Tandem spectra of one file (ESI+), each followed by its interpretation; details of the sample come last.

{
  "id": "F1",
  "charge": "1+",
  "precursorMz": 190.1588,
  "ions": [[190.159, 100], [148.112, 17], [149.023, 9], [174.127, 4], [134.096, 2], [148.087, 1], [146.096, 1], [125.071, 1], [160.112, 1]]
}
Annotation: Assigned ions: 174.127 C12H16N+, 160.112 C11H14N+, 148.112 C10H14N+, 146.096 C10H12N+, 134.096 C9H12N+. Ion formula C13H20N+; adduct and structure open. Estimated probability 1.00. RT = 8.1 min

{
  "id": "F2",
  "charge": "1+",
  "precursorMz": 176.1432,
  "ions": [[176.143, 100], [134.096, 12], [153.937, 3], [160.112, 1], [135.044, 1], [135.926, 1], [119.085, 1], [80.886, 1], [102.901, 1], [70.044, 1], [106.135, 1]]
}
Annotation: Ion formula C12H18N+; adduct and structure open. Estimated probability 1.00. RT = 8.3 min

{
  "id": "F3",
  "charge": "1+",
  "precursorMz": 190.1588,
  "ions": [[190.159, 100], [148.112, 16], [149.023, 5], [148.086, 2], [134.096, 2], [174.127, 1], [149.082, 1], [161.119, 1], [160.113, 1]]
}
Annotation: Ion formula C13H20N+; adduct and structure open. Estimated probability 1.00. RT = 8.3 min

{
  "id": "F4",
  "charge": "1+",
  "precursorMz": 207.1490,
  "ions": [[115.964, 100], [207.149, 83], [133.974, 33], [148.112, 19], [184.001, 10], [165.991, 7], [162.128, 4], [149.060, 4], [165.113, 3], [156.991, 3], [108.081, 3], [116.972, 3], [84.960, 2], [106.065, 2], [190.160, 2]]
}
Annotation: No annotation. RT = 8.4 min

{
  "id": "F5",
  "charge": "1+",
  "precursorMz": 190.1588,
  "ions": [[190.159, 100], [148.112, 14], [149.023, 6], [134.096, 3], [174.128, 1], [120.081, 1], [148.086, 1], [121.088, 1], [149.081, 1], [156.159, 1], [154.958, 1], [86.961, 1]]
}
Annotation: Fragment formulas: 148.112 C10H14N+, 134.096 C9H12N+. Ion formula C13H20N+; adduct and structure open. Estimated probability 1.00. RT = 8.5 min

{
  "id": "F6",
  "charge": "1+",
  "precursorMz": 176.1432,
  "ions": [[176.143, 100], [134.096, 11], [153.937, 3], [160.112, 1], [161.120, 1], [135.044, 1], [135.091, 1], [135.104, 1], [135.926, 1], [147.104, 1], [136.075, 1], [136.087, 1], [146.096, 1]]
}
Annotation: Main product ions: 160.112 C11H14N+, 146.096 C10H12N+, 134.096 C9H12N+. Ion formula C12H18N+; adduct and structure open. Estimated probability 1.00. RT = 8.5 min

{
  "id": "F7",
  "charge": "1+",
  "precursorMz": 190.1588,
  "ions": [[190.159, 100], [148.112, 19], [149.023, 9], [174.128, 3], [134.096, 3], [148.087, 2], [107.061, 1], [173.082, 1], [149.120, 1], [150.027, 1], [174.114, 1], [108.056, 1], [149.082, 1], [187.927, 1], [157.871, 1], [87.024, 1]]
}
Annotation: Assigned ions: 174.128 C12H16N+, 148.112 C10H14N+. Ion formula C13H20N+; adduct and structure open. Estimated probability 1.00. RT = 8.6 min

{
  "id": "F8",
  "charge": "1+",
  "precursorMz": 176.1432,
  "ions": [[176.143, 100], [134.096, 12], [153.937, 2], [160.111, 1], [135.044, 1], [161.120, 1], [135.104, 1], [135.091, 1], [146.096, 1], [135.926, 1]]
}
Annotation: Ion formula C12H18N+; adduct and structure open. Estimated probability 1.00. RT = 8.6 min

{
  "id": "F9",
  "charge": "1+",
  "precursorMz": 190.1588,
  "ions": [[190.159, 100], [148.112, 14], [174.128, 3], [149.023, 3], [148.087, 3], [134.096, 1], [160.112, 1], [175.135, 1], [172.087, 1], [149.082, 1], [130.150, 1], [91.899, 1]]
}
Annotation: Assigned ions: 174.128 C12H16N+, 148.112 C10H14N+, 134.096 C9H12N+. Ion formula C13H20N+; adduct and structure open. Estimated probability 1.00. RT = 8.8 min

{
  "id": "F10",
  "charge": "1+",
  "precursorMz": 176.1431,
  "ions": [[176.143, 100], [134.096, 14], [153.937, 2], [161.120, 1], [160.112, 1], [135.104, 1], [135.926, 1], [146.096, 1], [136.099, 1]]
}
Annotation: Peaks explained: 160.112 C11H14N+, 146.096 C10H12N+, 134.096 C9H12N+. Ion formula C12H18N+; adduct and structure open. Estimated probability 1.00. RT = 8.9 min

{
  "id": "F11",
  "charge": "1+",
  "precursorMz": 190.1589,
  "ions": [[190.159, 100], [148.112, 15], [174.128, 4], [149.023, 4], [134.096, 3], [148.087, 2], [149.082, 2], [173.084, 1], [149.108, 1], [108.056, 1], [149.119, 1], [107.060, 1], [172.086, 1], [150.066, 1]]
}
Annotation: Peaks explained: 174.128 C12H16N+, 148.112 C10H14N+. Ion formula C13H20N+; adduct and structure open. Estimated probability 1.00. RT = 9.0 min

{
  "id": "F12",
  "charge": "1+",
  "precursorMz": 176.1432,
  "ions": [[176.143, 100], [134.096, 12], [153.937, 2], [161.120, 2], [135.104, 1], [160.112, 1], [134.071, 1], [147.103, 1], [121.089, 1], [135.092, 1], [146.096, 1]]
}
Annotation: Fragments: 160.112 C11H14N+, 146.096 C10H12N+, 134.096 C9H12N+. Ion formula C12H18N+; adduct and structure open. Estimated probability 1.00. RT = 9.0 min

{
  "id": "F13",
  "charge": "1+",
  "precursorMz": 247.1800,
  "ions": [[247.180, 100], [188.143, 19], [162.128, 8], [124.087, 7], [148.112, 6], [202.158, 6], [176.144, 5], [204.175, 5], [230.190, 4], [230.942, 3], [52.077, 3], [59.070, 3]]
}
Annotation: Fragments: 204.175 C14H22N+, 202.158 C14H20N+, 188.143 C13H18N+, 176.144 C12H18N+, 162.128 C11H16N+, 148.112 C10H14N+. Ion formula C15H23N2O+; adduct and structure open. Estimated probability 0.96. RT = 9.1 min.
Ranked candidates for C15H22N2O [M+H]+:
- Sophocarpine, O=C1C=CCC2C3CCCN4CCCC(CN12)C34 (0.18)
- CC(=O)NCCCCNCC=Cc1ccccc1 (0.08)
- not listed (0.74)

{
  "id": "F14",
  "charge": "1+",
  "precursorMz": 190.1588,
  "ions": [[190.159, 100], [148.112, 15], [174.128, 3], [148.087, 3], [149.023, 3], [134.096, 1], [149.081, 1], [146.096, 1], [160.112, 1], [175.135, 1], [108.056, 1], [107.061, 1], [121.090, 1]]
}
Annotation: Main product ions: 174.128 C12H16N+, 160.112 C11H14N+, 148.112 C10H14N+, 146.096 C10H12N+, 134.096 C9H12N+. Ion formula C13H20N+; adduct and structure open. Estimated probability 1.00. RT = 9.2 min

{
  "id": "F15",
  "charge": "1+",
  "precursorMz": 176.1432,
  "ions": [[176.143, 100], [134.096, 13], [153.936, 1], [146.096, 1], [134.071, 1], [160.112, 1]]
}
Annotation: Main product ions: 146.096 C10H12N+, 134.096 C9H12N+. Ion formula C12H18N+; adduct and structure open. Estimated probability 0.99. RT = 9.2 min

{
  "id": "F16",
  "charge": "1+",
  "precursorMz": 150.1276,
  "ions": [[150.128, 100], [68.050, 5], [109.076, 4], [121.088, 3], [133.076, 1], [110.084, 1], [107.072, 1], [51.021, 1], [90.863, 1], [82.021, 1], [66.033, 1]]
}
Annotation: Main product ions: 68.050 C4H6N+, 66.033 C4H4N+. Ion formula C10H16N+; adduct and structure open. Estimated probability 0.97. RT = 9.4 min

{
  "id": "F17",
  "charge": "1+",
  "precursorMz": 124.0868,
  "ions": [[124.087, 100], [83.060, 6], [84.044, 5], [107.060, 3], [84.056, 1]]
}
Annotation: Peaks explained: 107.060 C6H7N2+, 84.056 C3H6N3+, 83.060 C4H7N2+. Ion formula C6H10N3+; adduct and structure open. Likely class: Diazines. Estimated probability 1.00. RT = 9.5 min

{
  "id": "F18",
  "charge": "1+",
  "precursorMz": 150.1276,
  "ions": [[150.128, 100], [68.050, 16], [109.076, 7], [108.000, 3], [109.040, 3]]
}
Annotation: Ion formula C10H16N+; adduct and structure open. Estimated probability 0.97. RT = 9.6 min

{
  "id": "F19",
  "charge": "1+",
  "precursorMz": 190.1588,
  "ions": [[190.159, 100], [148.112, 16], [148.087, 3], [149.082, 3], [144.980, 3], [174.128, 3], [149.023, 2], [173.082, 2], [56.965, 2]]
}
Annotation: Ion formula C13H20N+; adduct and structure open. Estimated probability 1.00. RT = 12.0 min.
Ranked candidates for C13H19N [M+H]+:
- 3,3-dimethyl-6-propan-2-yl-1,2-dihydroindole, CC(C)c1ccc2c(c1)NCC2(C)C (0.04)
- 2-methyl-8-propan-2-yl-1,2,3,4-tetrahydroquinoline, CC1CCc2cccc(C(C)C)c2N1 (0.04)
- 3,3-dimethyl-7-propan-2-yl-1,2-dihydroindole, CC(C)c1cccc2c1NCC2(C)C (0.04)
- not listed (0.88)

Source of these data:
Species: Rattus
Mass spectrometer: Q Exactive
Study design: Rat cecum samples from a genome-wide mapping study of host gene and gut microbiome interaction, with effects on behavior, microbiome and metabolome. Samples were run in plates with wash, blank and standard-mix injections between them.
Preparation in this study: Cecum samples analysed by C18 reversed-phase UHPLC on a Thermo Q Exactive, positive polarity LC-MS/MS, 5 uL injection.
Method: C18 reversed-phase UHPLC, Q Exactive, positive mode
Material: cecum
Title: SEED - Rat Cecum
MassIVE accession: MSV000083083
